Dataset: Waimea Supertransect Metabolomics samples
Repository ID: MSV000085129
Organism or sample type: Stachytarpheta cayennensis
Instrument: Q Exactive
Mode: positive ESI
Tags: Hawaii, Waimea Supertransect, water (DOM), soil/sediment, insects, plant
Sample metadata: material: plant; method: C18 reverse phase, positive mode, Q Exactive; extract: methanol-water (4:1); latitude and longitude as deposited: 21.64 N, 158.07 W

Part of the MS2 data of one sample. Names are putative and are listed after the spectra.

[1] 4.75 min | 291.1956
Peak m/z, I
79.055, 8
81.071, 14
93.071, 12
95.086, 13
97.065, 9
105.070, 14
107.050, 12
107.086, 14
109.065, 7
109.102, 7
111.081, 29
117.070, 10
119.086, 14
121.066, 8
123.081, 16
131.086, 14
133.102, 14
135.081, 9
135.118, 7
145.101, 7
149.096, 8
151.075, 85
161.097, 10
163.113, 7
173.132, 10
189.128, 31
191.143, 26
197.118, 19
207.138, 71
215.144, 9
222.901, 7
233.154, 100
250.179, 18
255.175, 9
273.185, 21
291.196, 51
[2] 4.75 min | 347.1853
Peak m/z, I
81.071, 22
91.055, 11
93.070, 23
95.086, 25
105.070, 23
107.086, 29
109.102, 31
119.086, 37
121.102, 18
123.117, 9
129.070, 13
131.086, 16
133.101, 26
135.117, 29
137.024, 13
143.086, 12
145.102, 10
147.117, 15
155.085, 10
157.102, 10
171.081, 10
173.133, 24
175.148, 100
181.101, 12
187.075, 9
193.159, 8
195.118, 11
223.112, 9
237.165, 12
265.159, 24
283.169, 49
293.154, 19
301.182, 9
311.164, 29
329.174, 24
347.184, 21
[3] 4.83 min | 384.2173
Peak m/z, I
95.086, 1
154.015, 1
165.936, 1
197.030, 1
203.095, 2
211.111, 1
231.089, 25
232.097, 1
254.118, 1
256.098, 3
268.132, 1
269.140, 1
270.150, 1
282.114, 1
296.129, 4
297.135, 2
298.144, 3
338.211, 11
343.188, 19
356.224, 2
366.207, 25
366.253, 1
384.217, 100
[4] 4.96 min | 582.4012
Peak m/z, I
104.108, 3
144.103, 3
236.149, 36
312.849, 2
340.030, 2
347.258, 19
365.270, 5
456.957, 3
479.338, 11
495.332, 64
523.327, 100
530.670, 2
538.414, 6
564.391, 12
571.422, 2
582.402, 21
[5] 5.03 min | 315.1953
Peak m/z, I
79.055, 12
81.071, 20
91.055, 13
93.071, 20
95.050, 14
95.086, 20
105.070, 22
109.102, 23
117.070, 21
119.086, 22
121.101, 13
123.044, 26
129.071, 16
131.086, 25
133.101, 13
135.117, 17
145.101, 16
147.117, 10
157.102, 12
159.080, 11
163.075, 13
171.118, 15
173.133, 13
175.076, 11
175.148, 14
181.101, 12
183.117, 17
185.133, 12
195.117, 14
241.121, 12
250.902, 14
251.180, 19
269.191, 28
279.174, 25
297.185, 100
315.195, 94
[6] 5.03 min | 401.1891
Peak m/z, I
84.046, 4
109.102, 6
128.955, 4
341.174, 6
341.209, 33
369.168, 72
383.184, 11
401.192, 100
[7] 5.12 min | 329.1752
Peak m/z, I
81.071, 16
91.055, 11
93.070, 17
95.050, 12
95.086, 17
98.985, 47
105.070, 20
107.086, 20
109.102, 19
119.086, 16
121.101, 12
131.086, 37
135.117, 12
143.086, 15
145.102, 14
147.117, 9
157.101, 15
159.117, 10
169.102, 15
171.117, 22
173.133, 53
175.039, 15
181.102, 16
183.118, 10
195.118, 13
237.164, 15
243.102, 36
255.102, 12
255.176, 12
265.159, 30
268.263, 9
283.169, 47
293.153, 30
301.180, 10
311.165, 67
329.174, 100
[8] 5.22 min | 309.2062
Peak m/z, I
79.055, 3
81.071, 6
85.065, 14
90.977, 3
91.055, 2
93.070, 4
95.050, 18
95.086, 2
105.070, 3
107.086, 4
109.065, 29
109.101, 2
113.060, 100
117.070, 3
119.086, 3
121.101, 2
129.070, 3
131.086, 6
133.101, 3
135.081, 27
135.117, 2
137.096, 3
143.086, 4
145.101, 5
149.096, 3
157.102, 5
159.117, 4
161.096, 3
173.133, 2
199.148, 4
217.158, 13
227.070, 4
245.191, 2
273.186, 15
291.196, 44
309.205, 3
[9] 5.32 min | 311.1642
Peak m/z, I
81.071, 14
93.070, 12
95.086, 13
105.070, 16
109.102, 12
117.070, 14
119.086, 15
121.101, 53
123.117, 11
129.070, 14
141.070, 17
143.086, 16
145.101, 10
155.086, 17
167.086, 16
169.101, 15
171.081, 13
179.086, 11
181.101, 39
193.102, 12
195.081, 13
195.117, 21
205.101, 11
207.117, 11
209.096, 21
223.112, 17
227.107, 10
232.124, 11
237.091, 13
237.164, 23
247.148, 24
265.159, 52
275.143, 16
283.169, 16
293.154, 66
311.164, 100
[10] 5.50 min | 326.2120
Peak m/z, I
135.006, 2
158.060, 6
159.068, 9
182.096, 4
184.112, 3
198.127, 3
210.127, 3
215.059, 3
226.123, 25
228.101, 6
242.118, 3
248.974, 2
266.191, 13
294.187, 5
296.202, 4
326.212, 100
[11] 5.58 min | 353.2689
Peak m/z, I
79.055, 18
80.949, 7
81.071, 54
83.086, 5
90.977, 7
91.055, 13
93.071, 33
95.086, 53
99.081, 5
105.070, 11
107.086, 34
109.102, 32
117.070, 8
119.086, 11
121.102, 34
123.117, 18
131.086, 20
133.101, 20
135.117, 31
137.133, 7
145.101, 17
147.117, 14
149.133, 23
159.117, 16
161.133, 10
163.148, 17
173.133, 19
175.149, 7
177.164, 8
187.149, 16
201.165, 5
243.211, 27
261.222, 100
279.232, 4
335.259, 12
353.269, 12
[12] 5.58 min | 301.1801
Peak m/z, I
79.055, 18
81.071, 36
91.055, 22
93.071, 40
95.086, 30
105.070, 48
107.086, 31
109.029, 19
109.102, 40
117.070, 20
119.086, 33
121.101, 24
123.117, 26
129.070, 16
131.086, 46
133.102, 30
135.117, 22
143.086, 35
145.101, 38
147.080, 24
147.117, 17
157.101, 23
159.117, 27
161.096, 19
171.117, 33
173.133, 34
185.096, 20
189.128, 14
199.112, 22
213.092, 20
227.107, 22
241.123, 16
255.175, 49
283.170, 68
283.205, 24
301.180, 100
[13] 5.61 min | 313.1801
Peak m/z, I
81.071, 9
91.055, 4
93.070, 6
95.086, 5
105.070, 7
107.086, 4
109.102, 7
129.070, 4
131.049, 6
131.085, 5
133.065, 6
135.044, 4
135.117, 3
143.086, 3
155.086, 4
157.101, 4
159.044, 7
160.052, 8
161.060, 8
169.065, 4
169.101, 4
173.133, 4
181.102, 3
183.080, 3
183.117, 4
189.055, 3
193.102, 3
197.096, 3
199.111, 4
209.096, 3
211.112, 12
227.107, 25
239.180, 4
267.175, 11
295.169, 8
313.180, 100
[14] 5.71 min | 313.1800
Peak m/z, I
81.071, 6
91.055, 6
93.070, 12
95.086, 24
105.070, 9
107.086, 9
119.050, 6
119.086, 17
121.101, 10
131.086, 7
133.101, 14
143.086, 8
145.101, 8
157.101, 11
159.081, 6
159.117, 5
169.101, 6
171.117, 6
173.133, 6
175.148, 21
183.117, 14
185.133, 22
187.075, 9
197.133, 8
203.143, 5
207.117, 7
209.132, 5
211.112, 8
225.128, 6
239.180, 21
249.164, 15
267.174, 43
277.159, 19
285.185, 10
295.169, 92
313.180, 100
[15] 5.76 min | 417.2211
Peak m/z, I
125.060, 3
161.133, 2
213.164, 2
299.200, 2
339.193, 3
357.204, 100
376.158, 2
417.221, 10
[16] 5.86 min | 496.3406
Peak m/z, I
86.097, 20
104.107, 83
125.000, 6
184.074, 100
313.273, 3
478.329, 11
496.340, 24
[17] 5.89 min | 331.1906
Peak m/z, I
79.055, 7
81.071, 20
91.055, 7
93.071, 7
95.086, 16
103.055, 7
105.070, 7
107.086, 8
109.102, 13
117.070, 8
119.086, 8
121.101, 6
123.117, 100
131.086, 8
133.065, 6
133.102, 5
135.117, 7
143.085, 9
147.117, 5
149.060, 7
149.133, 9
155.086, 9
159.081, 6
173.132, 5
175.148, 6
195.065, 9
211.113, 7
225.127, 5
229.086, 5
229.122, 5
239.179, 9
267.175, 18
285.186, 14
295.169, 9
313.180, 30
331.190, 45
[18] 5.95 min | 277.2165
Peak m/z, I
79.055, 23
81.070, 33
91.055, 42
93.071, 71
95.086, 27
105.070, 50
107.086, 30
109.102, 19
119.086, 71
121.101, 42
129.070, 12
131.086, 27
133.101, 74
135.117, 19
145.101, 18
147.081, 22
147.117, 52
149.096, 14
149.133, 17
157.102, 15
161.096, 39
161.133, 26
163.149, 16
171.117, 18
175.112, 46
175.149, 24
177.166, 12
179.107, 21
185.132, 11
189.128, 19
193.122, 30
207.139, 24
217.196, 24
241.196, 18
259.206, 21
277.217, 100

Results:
1 (291.1956): Composition C18H27O3+; not identified further.
Fragment ions: 79.055 C6H7+; 81.071 C6H9+; 93.071 C7H9+ (loss of C11H18O3); 95.086 C7H11+ (loss of C11H16O3); 97.065 C6H9O+ (loss of C12H18O2); 105.070 C8H9+ (loss of C10H18O3); 107.050 C7H7O+ (loss of C11H20O2); 107.086 C8H11+ (loss of C10H16O3); 109.065 C7H9O+ (loss of C11H18O2); 109.102 C8H13+ (loss of C10H14O3); 111.081 C7H11O+ (loss of C11H16O2); 117.070 C9H9+ (loss of C9H18O3); 119.086 C9H11+ (loss of C9H16O3); 121.066 C8H9O+ (loss of C10H18O2); 123.081 C8H11O+ (loss of C10H16O2); 131.086 C10H11+ (loss of C8H16O3); 133.102 C10H13+ (loss of C8H14O3); 135.081 C9H11O+ (loss of C9H16O2); 135.118 C10H15+ (loss of C8H12O3); 145.101 C11H13+ (loss of C7H14O3); 149.096 C10H13O+ (loss of C8H14O2); 151.075 C9H11O2+ (loss of C9H16O); 161.097 C11H13O+ (loss of C7H14O2); 163.113 C11H15O+ (loss of C7H12O2); 189.128 C13H17O+ (loss of C5H10O2); 191.143 C13H19O+ (loss of C5H8O2); 197.118 C11H17O3+ (loss of C7H10); 207.138 C13H19O2+ (loss of C5H8O); 215.144 C15H19O+ (loss of C3H8O2); 233.154 C15H21O2+ (loss of C3H6O); 255.175 C18H23O+ (loss of 2 H2O); 273.185 C18H25O2+ (loss of H2O); 291.196 C18H27O3+ precursor
2 (347.1853): Composition C20H27O5+; not identified further. Estimated probability 0.99.
Fragment ions: 81.071 C6H9+; 91.055 C7H7+; 93.070 C7H9+; 95.086 C7H11+; 105.070 C8H9+; 107.086 C8H11+; 109.102 C8H13+; 119.086 C9H11+; 121.102 C9H13+; 123.117 C9H15+; 129.070 C10H9+; 131.086 C10H11+; 133.101 C10H13+; 135.117 C10H15+; 137.024 C7H5O3+; 143.086 C11H11+; 145.102 C11H13+; 147.117 C11H15+; 155.085 C12H11+ (loss of C8H16O5); 157.102 C12H13+ (loss of C8H14O5); 171.081 C12H11O+ (loss of C8H16O4); 173.133 C13H17+ (loss of C7H10O5); 175.148 C13H19+ (loss of C7H8O5); 181.101 C14H13+ (loss of C6H14O5); 187.075 C12H11O2+ (loss of C8H16O3); 193.159 C13H21O+ (loss of C7H6O4); 195.118 C15H15+ (loss of C5H12O5); 237.165 C18H21+ (loss of C2H6O5); 293.154 C20H21O2+ (loss of 3 H2O); 311.164 C20H23O3+ (loss of 2 H2O); 347.184 C20H27O5+ precursor
3 (384.2173): Composition C23H30NO4+; not identified further. Estimated probability 0.99.
Fragment ions: 231.089 C13H13NO3+•; 232.097 C13H14NO3+ (loss of C10H16O); 256.098 C15H14NO3+ (loss of C8H16O); 270.150 C17H20NO2+ (loss of C6H10O2); 282.114 C17H16NO3+ (loss of C6H14O); 296.129 C18H18NO3+ (loss of C5H12O); 298.144 C18H20NO3+ (loss of C5H10O); 356.224 C22H30NO3+ (loss of CO); 366.207 C23H28NO3+ (loss of H2O); 384.217 C23H30NO4+ precursor
4 (582.4012): Best ion formula, uncertain: C32H56NO8+. This ion alone may not settle the call.
Fragment ions: 236.149 C10H22NO5+; 347.258 C22H35O3+; 365.270 C22H37O4+; 479.338 C28H47O6+ (loss of C4H9NO2); 495.332 C28H47O7+ (loss of C4H9NO); 523.327 C29H47O8+ (loss of C3H9N); 538.414 C31H56NO6+ (loss of CO2); 564.391 C32H54NO7+ (loss of H2O); 582.402 C32H56NO8+ precursor
5 (315.1953): Level 3: related to the [M+H]+ ion of Resibufogenin, CC12CCC(O)CC1CCC1C2CCC2(C)C(c3ccc(=O)oc3)CC3OC312, with -C4H6O (-70.0419 Da). Likely C20H26O3, observed as [M+H]+. The formula is firmer than the structure.
Fragment ions: 79.055 C6H7+; 81.071 C6H9+; 91.055 C7H7+; 93.071 C7H9+; 95.050 C6H7O+; 95.086 C7H11+; 105.070 C8H9+; 109.102 C8H13+; 117.070 C9H9+ (loss of C11H18O3); 119.086 C9H11+ (loss of C11H16O3); 121.101 C9H13+ (loss of C11H14O3); 123.044 C7H7O2+ (loss of C13H20O); 129.071 C10H9+ (loss of C10H18O3); 131.086 C10H11+ (loss of C10H16O3); 133.101 C10H13+ (loss of C10H14O3); 135.117 C10H15+ (loss of C10H12O3); 145.101 C11H13+ (loss of C9H14O3); 147.117 C11H15+ (loss of C9H12O3); 157.102 C12H13+ (loss of C8H14O3); 159.080 C11H11O+ (loss of C9H16O2); 171.118 C13H15+ (loss of C7H12O3); 173.133 C13H17+ (loss of C7H10O3); 175.148 C13H19+ (loss of C7H8O3); 185.133 C14H17+ (loss of C6H10O3); 251.180 C19H23+ (loss of CH2O2 + H2O); 269.191 C19H25O+ (loss of CH2O2); 279.174 C20H23O+ (loss of 2 H2O); 297.185 C20H25O2+ (loss of H2O); 315.195 C20H27O3+ precursor
6 (401.1891): Not annotated.
7 (329.1752): Composition C20H25O4+; not identified further.
Fragment ions: 81.071 C6H9+; 91.055 C7H7+; 93.070 C7H9+; 95.050 C6H7O+; 95.086 C7H11+; 105.070 C8H9+; 107.086 C8H11+; 109.102 C8H13+; 119.086 C9H11+; 121.101 C9H13+; 131.086 C10H11+ (loss of C10H14O4); 135.117 C10H15+ (loss of C10H10O4); 143.086 C11H11+ (loss of C9H14O4); 145.102 C11H13+ (loss of C9H12O4); 147.117 C11H15+ (loss of C9H10O4); 157.101 C12H13+ (loss of C8H12O4); 159.117 C12H15+ (loss of C8H10O4); 169.102 C13H13+ (loss of C7H12O4); 171.117 C13H15+ (loss of C7H10O4); 173.133 C13H17+ (loss of C7H8O4); 175.039 C10H7O3+ (loss of C10H18O); 181.102 C14H13+ (loss of C6H12O4); 183.118 C14H15+ (loss of C6H10O4); 195.118 C15H15+ (loss of C5H10O4); 237.164 C18H21+ (loss of C2H4O4); 243.102 C15H15O3+ (loss of C5H10O); 255.102 C16H15O3+ (loss of C4H10O); 255.176 C18H23O+ (loss of C2H2O3); 265.159 C19H21O+ (loss of CH2O2 + H2O); 283.169 C19H23O2+ (loss of CH2O2); 301.180 C19H25O3+ (loss of CO); 311.165 C20H23O3+ (loss of H2O); 329.174 C20H25O4+ precursor
8 (309.2062): Composition C18H29O4+; not identified further.
Fragment ions: 81.071 C6H9+; 85.065 C5H9O+; 95.050 C6H7O+; 107.086 C8H11+; 109.065 C7H9O+; 113.060 C6H9O2+ (loss of C12H20O2); 131.086 C10H11+ (loss of C8H18O4); 135.081 C9H11O+ (loss of C9H18O3); 143.086 C11H11+ (loss of C7H18O4); 145.101 C11H13+ (loss of C7H16O4); 157.102 C12H13+ (loss of C6H16O4); 159.117 C12H15+ (loss of C6H14O4); 199.148 C15H19+ (loss of C3H10O4); 273.186 C18H25O2+ (loss of 2 H2O); 291.196 C18H27O3+ (loss of H2O); 309.205 C18H29O4+ precursor
9 (311.1642): Composition C20H23O3+; not identified further. Estimated probability 1.00.
Fragment ions: 81.071 C6H9+; 93.070 C7H9+; 95.086 C7H11+; 105.070 C8H9+; 109.102 C8H13+; 117.070 C9H9+ (loss of C11H14O3); 119.086 C9H11+ (loss of C11H12O3); 121.101 C9H13+ (loss of C11H10O3); 123.117 C9H15+ (loss of C11H8O3); 129.070 C10H9+ (loss of C10H14O3); 141.070 C11H9+ (loss of C9H14O3); 143.086 C11H11+ (loss of C9H12O3); 145.101 C11H13+ (loss of C9H10O3); 155.086 C12H11+ (loss of C8H12O3); 167.086 C13H11+ (loss of C7H12O3); 169.101 C13H13+ (loss of C7H10O3); 171.081 C12H11O+ (loss of C8H12O2); 179.086 C14H11+ (loss of C6H12O3); 181.101 C14H13+ (loss of C6H10O3); 193.102 C15H13+ (loss of C5H10O3); 195.081 C14H11O+ (loss of C6H12O2); 195.117 C15H15+ (loss of C5H8O3); 205.101 C16H13+ (loss of C4H10O3); 207.117 C16H15+ (loss of C4H8O3); 209.096 C15H13O+ (loss of C5H10O2); 223.112 C16H15O+ (loss of C4H8O2); 227.107 C15H15O2+ (loss of C5H8O); 237.091 C16H13O2+ (loss of C4H10O); 237.164 C18H21+ (loss of C2H2O3); 247.148 C19H19+ (loss of CH2O2 + H2O); 265.159 C19H21O+ (loss of CH2O2); 283.169 C19H23O2+ (loss of CO); 293.154 C20H21O2+ (loss of H2O); 311.164 C20H23O3+ precursor
10 (326.2120): Composition C21H28NO2+; not identified further.
Fragment ions: 158.060 C10H8NO+ (loss of C11H20O); 159.068 C10H9NO+•; 182.096 C13H12N+ (loss of C8H16O2); 184.112 C13H14N+ (loss of C8H14O2); 198.127 C14H16N+ (loss of C7H12O2); 226.123 C15H16NO+ (loss of C6H12O); 242.118 C15H16NO2+ (loss of C6H12); 266.191 C19H24N+ (loss of C2H4O2); 294.187 C20H24NO+ (loss of CH4O); 296.202 C20H26NO+ (loss of CH2O); 326.212 C21H28NO2+ precursor
Possible structures for C21H27NO2 [M+H]+ (probability): C=CC(C)(C)c1c(C=O)c2cc(CC=C(C)C)ccc2n1COC (0.19); none of these (0.81)
11 (353.2689): [M+H]+ of MG 18:3, C21H36O4.
Fragment ions: 79.055 C6H7+; 81.071 C6H9+; 83.086 C6H11+; 91.055 C7H7+; 93.071 C7H9+; 95.086 C7H11+; 99.081 C6H11O+; 105.070 C8H9+; 107.086 C8H11+; 109.102 C8H13+; 117.070 C9H9+; 119.086 C9H11+; 121.102 C9H13+; 123.117 C9H15+; 131.086 C10H11+; 133.101 C10H13+; 135.117 C10H15+; 137.133 C10H17+; 145.101 C11H13+; 147.117 C11H15+; 149.133 C11H17+; 159.117 C12H15+ (loss of C9H22O4); 161.133 C12H17+ (loss of C9H20O4); 163.148 C12H19+ (loss of C9H18O4); 173.133 C13H17+ (loss of C8H20O4); 175.149 C13H19+ (loss of C8H18O4); 177.164 C13H21+ (loss of C8H16O4); 187.149 C14H19+ (loss of C7H18O4); 243.211 C18H27+ (loss of C3H10O4); 261.222 C18H29O+ (loss of C3H8O3); 279.232 C18H31O2+ (loss of C3H6O2); 335.259 C21H35O3+ (loss of H2O); 353.269 C21H37O4+ precursor
12 (301.1801): Level 3: related to the [M+H-H2O]+ ion of Iloprost, CC#CCC(C)C(O)C=CC1C(O)CC2CC(=CCCCC(=O)O)CC21, with -C3H6 (-42.0470 Da). Ion formula C19H25O3+. Treat the relationship as a lead only.
Fragment ions: 79.055 C6H7+; 81.071 C6H9+; 91.055 C7H7+; 93.071 C7H9+; 95.086 C7H11+; 105.070 C8H9+ (loss of C11H16O3); 107.086 C8H11+ (loss of C11H14O3); 109.102 C8H13+ (loss of C11H12O3); 117.070 C9H9+ (loss of C10H16O3); 119.086 C9H11+ (loss of C10H14O3); 121.101 C9H13+ (loss of C10H12O3); 129.070 C10H9+ (loss of C9H16O3); 131.086 C10H11+ (loss of C9H14O3); 133.102 C10H13+ (loss of C9H12O3); 135.117 C10H15+ (loss of C9H10O3); 143.086 C11H11+ (loss of C8H14O3); 145.101 C11H13+ (loss of C8H12O3); 147.117 C11H15+ (loss of C8H10O3); 157.101 C12H13+ (loss of C7H12O3); 159.117 C12H15+ (loss of C7H10O3); 161.096 C11H13O+ (loss of C8H12O2); 171.117 C13H15+ (loss of C6H10O3); 173.133 C13H17+ (loss of C6H8O3); 283.170 C19H23O2+ (loss of H2O); 301.180 C19H25O3+ precursor
13 (313.1801): Composition C20H25O3+; not identified further. Estimated probability 1.00.
Fragment ions: 81.071 C6H9+; 91.055 C7H7+; 93.070 C7H9+; 95.086 C7H11+; 105.070 C8H9+; 107.086 C8H11+; 109.102 C8H13+; 129.070 C10H9+ (loss of C10H16O3); 131.049 C9H7O+ (loss of C11H18O2); 131.085 C10H11+ (loss of C10H14O3); 133.065 C9H9O+ (loss of C11H16O2); 135.044 C8H7O2+ (loss of C12H18O); 135.117 C10H15+ (loss of C10H10O3); 143.086 C11H11+ (loss of C9H14O3); 155.086 C12H11+ (loss of C8H14O3); 157.101 C12H13+ (loss of C8H12O3); 159.044 C10H7O2+ (loss of C10H18O); 160.052 C10H8O2+•; 161.060 C10H9O2+ (loss of C10H16O); 169.065 C12H9O+ (loss of C8H16O2); 169.101 C13H13+ (loss of C7H12O3); 173.133 C13H17+ (loss of C7H8O3); 181.102 C14H13+ (loss of C6H12O3); 183.080 C13H11O+ (loss of C7H14O2); 183.117 C14H15+ (loss of C6H10O3); 189.055 C11H9O3+ (loss of C9H16); 193.102 C15H13+ (loss of C5H12O3); 197.096 C14H13O+ (loss of C6H12O2); 209.096 C15H13O+ (loss of C5H12O2); 211.112 C15H15O+ (loss of C5H10O2); 227.107 C15H15O2+ (loss of C5H10O); 239.180 C18H23+ (loss of C2H2O3); 267.175 C19H23O+ (loss of CH2O2); 295.169 C20H23O2+ (loss of H2O); 313.180 C20H25O3+ precursor
14 (313.1800): Composition C20H25O3+; not identified further. Estimated probability 1.00.
Fragment ions: 81.071 C6H9+; 91.055 C7H7+; 93.070 C7H9+; 95.086 C7H11+; 105.070 C8H9+; 107.086 C8H11+; 119.050 C8H7O+ (loss of C12H18O2); 119.086 C9H11+ (loss of C11H14O3); 121.101 C9H13+ (loss of C11H12O3); 131.086 C10H11+ (loss of C10H14O3); 133.101 C10H13+ (loss of C10H12O3); 143.086 C11H11+ (loss of C9H14O3); 145.101 C11H13+ (loss of C9H12O3); 157.101 C12H13+ (loss of C8H12O3); 159.081 C11H11O+ (loss of C9H14O2); 159.117 C12H15+ (loss of C8H10O3); 169.101 C13H13+ (loss of C7H12O3); 171.117 C13H15+ (loss of C7H10O3); 173.133 C13H17+ (loss of C7H8O3); 175.148 C13H19+ (loss of C7H6O3); 183.117 C14H15+ (loss of C6H10O3); 185.133 C14H17+ (loss of C6H8O3); 187.075 C12H11O2+ (loss of C8H14O); 197.133 C15H17+ (loss of C5H8O3); 203.143 C14H19O+ (loss of C6H6O2); 207.117 C16H15+ (loss of C4H10O3); 209.132 C16H17+ (loss of C4H8O3); 211.112 C15H15O+ (loss of C5H10O2); 225.128 C16H17O+ (loss of C4H8O2); 239.180 C18H23+ (loss of C2H2O3); 249.164 C19H21+ (loss of CH2O2 + H2O); 267.174 C19H23O+ (loss of CH2O2); 277.159 C20H21O+ (loss of 2 H2O); 295.169 C20H23O2+ (loss of H2O); 313.180 C20H25O3+ precursor
15 (417.2211): No annotation.
16 (496.3406): Fragments are those of a lysophosphatidylcholine. Mass fits LPC 16:0, C24H50NO7P, as [M+H]+.
Fragment ions: 86.097 C5H12N+; 104.107 C5H14NO+; 125.000 C2H6O4P+; 184.074 C5H15NO4P+; 478.329 C24H49NO6P+ (loss of H2O); 496.340 C24H51NO7P+ precursor
17 (331.1906): Composition C20H27O4+; not identified further.
Fragment ions: 79.055 C6H7+; 81.071 C6H9+; 91.055 C7H7+; 93.071 C7H9+; 95.086 C7H11+; 103.055 C8H7+; 105.070 C8H9+; 107.086 C8H11+; 109.102 C8H13+; 117.070 C9H9+; 119.086 C9H11+; 121.101 C9H13+; 123.117 C9H15+; 131.086 C10H11+; 133.065 C9H9O+ (loss of C11H18O3); 133.102 C10H13+ (loss of C10H14O4); 135.117 C10H15+ (loss of C10H12O4); 143.085 C11H11+ (loss of C9H16O4); 147.117 C11H15+ (loss of C9H12O4); 149.060 C9H9O2+ (loss of C11H18O2); 149.133 C11H17+ (loss of C9H10O4); 155.086 C12H11+ (loss of C8H16O4); 159.081 C11H11O+ (loss of C9H16O3); 175.148 C13H19+ (loss of C7H8O4); 195.065 C10H11O4+ (loss of C10H16); 211.113 C15H15O+ (loss of C5H12O3); 225.127 C16H17O+ (loss of C4H10O3); 229.086 C14H13O3+ (loss of C6H14O); 229.122 C15H17O2+ (loss of C5H10O2); 267.175 C19H23O+ (loss of CH2O2 + H2O); 285.186 C19H25O2+ (loss of CH2O2); 313.180 C20H25O3+ (loss of H2O); 331.190 C20H27O4+ precursor
18 (277.2165): Composition C18H29O2+; not identified further. Estimated probability 1.00.
Fragment ions: 79.055 C6H7+ (loss of C12H22O2); 81.070 C6H9+ (loss of C12H20O2); 91.055 C7H7+ (loss of C11H22O2); 93.071 C7H9+ (loss of C11H20O2); 95.086 C7H11+ (loss of C11H18O2); 105.070 C8H9+ (loss of C10H20O2); 107.086 C8H11+ (loss of C10H18O2); 109.102 C8H13+ (loss of C10H16O2); 119.086 C9H11+ (loss of C9H18O2); 121.101 C9H13+ (loss of C9H16O2); 129.070 C10H9+ (loss of C8H20O2); 131.086 C10H11+ (loss of C8H18O2); 133.101 C10H13+ (loss of C8H16O2); 135.117 C10H15+ (loss of C8H14O2); 145.101 C11H13+ (loss of C7H16O2); 147.081 C10H11O+ (loss of C8H18O); 147.117 C11H15+ (loss of C7H14O2); 149.096 C10H13O+ (loss of C8H16O); 149.133 C11H17+ (loss of C7H12O2); 161.096 C11H13O+ (loss of C7H16O); 161.133 C12H17+ (loss of C6H12O2); 163.149 C12H19+ (loss of C6H10O2); 175.112 C12H15O+ (loss of C6H14O); 175.149 C13H19+ (loss of C5H10O2); 179.107 C11H15O2+ (loss of C7H14); 189.128 C13H17O+ (loss of C5H12O); 193.122 C12H17O2+ (loss of C6H12); 207.139 C13H19O2+ (loss of C5H10); 217.196 C16H25+ (loss of C2H4O2); 241.196 C18H25+ (loss of 2 H2O); 259.206 C18H27O+ (loss of H2O); 277.217 C18H29O2+ precursor
